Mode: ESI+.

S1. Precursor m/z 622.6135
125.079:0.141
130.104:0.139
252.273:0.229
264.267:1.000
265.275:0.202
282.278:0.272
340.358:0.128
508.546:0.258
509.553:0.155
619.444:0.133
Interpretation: Level 3: Cer 18:1;O2/22:0 | C40H79NO3 | [M+H]+. Double-bond positions are not determined. Observed at 635 s.
Assigned peaks: 264.267 = C18H34N+; 282.278 = C18H36NO+; 340.358 = C22H46NO+; 508.546 = C34H70NO+

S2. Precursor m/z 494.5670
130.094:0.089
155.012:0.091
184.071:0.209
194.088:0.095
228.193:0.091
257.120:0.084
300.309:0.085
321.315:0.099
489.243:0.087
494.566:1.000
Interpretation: Unassigned. Observed at 541 s.

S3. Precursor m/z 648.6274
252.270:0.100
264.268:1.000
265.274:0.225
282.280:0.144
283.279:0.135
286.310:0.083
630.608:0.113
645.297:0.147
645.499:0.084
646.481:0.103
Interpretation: Fragments are those of a ceramide. Mass fits Cer 18:1;O2/24:1, C42H81NO3, as [M+H]+. Observed at 587 s.
Assigned peaks: 264.268 = C18H34N+; 282.280 = C18H36NO+; 286.310 = C18H40NO+

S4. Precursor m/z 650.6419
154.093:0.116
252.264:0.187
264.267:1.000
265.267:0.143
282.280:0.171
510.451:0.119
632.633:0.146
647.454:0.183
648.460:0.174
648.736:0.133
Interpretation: Head-group and chain ions give ceramide: Cer 18:1;O2/24:0, C42H83NO3, [M+H]+. Double-bond positions are not determined. Observed at 697 s.
Assigned peaks: 264.267 = C18H34N+; 282.280 = C18H36NO+; 632.633 = C42H82NO2+

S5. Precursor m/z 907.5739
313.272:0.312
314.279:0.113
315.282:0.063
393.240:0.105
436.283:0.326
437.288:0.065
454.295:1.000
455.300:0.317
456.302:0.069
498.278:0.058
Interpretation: Ion formula C42H89N2O14P2+; adduct and structure open. (p = 1.00). Observed at 405 s.
Assigned peaks: 313.272 = C19H37O3+

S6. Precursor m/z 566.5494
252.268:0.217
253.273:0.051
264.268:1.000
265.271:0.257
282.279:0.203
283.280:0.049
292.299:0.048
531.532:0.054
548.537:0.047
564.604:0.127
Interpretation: [M+H]+ of Cer 18:1;O2/18:0, C36H71NO3 (rule-based lipid annotation). Observed at 722 s.
Assigned peaks: 252.268 = C17H34N+; 264.268 = C18H34N+; 282.279 = C18H36NO+; 292.299 = C20H38N+; 548.537 = C36H70NO2+

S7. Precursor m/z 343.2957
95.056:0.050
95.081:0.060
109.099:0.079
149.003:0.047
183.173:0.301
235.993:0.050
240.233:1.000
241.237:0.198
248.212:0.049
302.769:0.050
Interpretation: Ion formula C19H39N2O3+; adduct and structure open. (p = 1.00). Observed at 330 s.
Assigned peaks: 183.173 = C12H23O+; 240.233 = C15H30NO+

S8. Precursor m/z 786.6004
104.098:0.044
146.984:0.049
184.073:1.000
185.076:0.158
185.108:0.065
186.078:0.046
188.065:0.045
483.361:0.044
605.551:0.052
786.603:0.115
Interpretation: Ion formula C44H85NO8P+; adduct and structure open. (p = 1.00). Observed at 778 s.
Assigned peaks: 146.984 = C4H4O4P+; 483.361 = C28H52O4P+; 605.551 = C39H73O4+; 786.603 = C44H85NO8P+ (precursor)

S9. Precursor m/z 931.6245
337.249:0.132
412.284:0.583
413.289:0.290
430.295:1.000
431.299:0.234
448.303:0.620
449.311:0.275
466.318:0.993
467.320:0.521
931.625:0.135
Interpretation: Ion formula C52H87N2O12+; adduct and structure open. Class: Steroids and steroid derivatives. (p = 1.00). Observed at 303 s.
Assigned peaks: 337.249 = C19H33N2O3+; 412.284 = C26H38NO3+; 430.295 = C26H40NO4+; 448.303 = C26H42NO5+; 449.311 = C23H45O8+; 467.320 = C23H47O9+; 931.625 = C52H87N2O12+ (precursor)

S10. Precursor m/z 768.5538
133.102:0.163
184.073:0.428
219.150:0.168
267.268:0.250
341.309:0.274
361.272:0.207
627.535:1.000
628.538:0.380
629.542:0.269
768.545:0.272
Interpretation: Ion formula C43H79NO8P+; adduct and structure open. (p = 0.98). Observed at 754 s.
Assigned peaks: 267.268 = C18H35O+; 341.309 = C24H39N+•; 361.272 = C23H37O3+; 627.535 = C41H71O4+; 768.545 = C43H79NO8P+ (precursor)

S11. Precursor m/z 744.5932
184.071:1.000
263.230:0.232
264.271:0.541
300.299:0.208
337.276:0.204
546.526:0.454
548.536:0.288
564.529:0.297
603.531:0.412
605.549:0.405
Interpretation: ether phosphatidylcholine; PC O-34:2; C42H82NO7P; [M+H]+. Only the total of carbons and double bonds is known. Observed at 729 s.
Assigned peaks: 337.276 = C24H35N+•; 546.526 = C36H68NO2+; 548.536 = C36H70NO2+; 603.531 = C39H71O4+; 605.549 = C39H73O4+

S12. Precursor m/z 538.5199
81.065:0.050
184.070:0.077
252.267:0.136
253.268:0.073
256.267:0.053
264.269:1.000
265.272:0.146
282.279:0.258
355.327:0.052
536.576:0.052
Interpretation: ceramide; Cer 18:1;O2/16:0; C34H67NO3; [M+H]+. Double-bond positions are not determined. Observed at 462 s.
Assigned peaks: 264.269 = C18H34N+; 282.279 = C18H36NO+

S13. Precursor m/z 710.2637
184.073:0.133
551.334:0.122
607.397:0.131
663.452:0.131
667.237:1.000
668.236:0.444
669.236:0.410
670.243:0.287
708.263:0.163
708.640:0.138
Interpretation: Unknown. Observed at 690 s.

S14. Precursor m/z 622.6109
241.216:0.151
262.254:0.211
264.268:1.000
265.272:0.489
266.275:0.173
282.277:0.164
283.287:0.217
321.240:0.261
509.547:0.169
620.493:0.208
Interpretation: Level 3: Cer 18:1;O2/22:0 | C40H79NO3 | [M+H]+. Observed at 580 s.
Assigned peaks: 241.216 = C15H29O2+; 262.254 = C18H32N+; 264.268 = C18H34N+

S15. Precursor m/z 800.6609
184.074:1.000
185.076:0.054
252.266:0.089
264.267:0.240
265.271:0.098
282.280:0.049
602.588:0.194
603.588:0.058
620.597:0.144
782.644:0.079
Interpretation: [M+H]+ of C46H89NO9. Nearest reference: HexCer 40:1;O3; the fit is partial. Sum composition; the individual chains are not resolved. Observed at 493 s.
Assigned peaks: 264.267 = C18H34N+; 602.588 = C40H76NO2+; 620.597 = C40H78NO3+

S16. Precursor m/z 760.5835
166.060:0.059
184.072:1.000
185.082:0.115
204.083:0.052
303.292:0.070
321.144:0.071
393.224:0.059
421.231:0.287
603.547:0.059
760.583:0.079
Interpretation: Fragments are those of a phosphatidylcholine. Mass fits PC 34:1, C42H82NO8P, as [M+H]+. Only the total of carbons and double bonds is known. Observed at 430 s.
Assigned peaks: 185.082 = C9H13O4+; 321.144 = C14H26O6P+; 603.547 = C36H76O4P+; 760.583 = C42H83NO8P+ (precursor)

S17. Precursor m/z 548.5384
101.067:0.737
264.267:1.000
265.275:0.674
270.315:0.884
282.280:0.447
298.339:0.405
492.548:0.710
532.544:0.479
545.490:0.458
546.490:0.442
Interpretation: Head-group and chain ions give ceramide: Cer 18:1;O2/18:0, C36H71NO3, [M+H-H2O]+. Observed at 720 s.
Assigned peaks: 264.267 = C18H34N+; 270.315 = C18H40N+; 282.280 = C18H36NO+; 492.548 = C34H70N+

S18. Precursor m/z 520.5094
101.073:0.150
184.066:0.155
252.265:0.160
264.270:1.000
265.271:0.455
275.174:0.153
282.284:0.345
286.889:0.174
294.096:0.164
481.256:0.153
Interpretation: Level 3: Cer 18:1;O2/16:0 | C34H67NO3 | [M+H-H2O]+. Observed at 797 s.
Assigned peaks: 264.270 = C18H34N+

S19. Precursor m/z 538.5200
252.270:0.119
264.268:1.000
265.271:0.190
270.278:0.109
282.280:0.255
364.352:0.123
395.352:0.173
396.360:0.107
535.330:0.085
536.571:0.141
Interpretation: Fragments are those of a ceramide. Mass fits Cer 18:1;O2/16:0, C34H67NO3, as [M+H]+. Observed at 495 s.
Assigned peaks: 264.268 = C18H34N+; 270.278 = C17H36NO+; 282.280 = C18H36NO+; 395.352 = C25H47O3+

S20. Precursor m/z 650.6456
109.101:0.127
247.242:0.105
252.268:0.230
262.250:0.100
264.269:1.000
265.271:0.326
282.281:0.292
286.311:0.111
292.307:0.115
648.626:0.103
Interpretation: Lipid: Cer 18:1;O2/24:0 (C42H83NO3, [M+H]+). Observed at 608 s.
Assigned peaks: 109.101 = C8H13+; 247.242 = C18H31+; 252.268 = C17H34N+; 264.269 = C18H34N+; 282.281 = C18H36NO+; 286.311 = C18H40NO+

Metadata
Species named by the depositors: Pseudomonas aeruginosa group
MS platform: maXis
Sample: health: cystic fibrosis; material: sputum culture in artificial CF medium; setting: pH 6.5
Project: WinCF pH Experiments
